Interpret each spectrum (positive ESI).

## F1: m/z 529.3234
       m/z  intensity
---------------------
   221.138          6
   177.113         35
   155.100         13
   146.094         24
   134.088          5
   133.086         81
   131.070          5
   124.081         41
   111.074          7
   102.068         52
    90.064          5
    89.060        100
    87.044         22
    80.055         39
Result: Ion formula C24H49O12+; adduct and structure open. (p = 0.90). Observed at 2.9 min.
Peaks: 87.044 C4H7O2+; 89.060 C4H9O2+; 131.070 C6H11O3+; 133.086 C6H13O3+; 177.113 C8H17O4+; 221.138 C10H21O5+

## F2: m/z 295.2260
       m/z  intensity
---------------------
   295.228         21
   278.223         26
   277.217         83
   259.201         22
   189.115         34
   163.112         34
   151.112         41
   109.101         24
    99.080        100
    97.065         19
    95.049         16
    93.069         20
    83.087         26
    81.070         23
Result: Ion formula C18H31O3+; adduct and structure open. (p = 1.00). Observed at 3.5 min.
Peaks: 81.070 C6H9+; 93.069 C7H9+; 95.049 C6H7O+; 97.065 C6H9O+ loss of C12H22O2; 99.080 C6H11O+ loss of C12H20O2; 109.101 C8H13+ loss of C10H18O3; 151.112 C10H15O+ loss of C8H16O2; 163.112 C11H15O+ loss of C7H16O2; 277.217 C18H29O2+ loss of H2O; 295.228 precursor

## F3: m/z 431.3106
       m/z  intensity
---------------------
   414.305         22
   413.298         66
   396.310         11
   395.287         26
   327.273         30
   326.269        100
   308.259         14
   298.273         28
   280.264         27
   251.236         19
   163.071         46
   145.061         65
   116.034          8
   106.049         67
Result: Ion C22H43N2O6+, likely [M+H]+ of C22H42N2O6; structure open. Likely class: Carboxylic acids and derivatives. (p = 0.98). Observed at 4.2 min.
Peaks: 106.049 C3H8NO3+; 116.034 C4H6NO3+; 145.061 C5H9N2O3+; 163.071 C5H11N2O4+; 251.236 C17H31O+ loss of C5H12N2O5; 280.264 C18H34NO+ loss of C4H9NO5; 298.273 C18H36NO2+ loss of C4H7NO4; 308.259 C19H34NO2+ loss of C3H9NO4; 326.269 C19H36NO3+ loss of C3H7NO3
Ranked candidates for C22H42N2O6 [M+H]+: N-3-hydroxy-13-methyl-hexadecanoyl glycyl-serine, CC(C)CCCCCCCCCCCC(O)CC(=O)NCC(=O)NC(CO)C(=O)O (46%); CCCCCCCCCCCCCCC(O)CC(=O)NCC(=O)NC(CO)C(=O)O (in silico) (4%); none of these (50%)

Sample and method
Source: Homo sapiens
Mass spectrometer: maXis
Study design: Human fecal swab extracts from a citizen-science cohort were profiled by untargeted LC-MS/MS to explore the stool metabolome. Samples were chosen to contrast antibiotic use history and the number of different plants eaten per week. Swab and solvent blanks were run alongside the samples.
Material: feces (swab extract)
Extract: 90% ethanol
Dataset: AMG 500 09202016
Keywords: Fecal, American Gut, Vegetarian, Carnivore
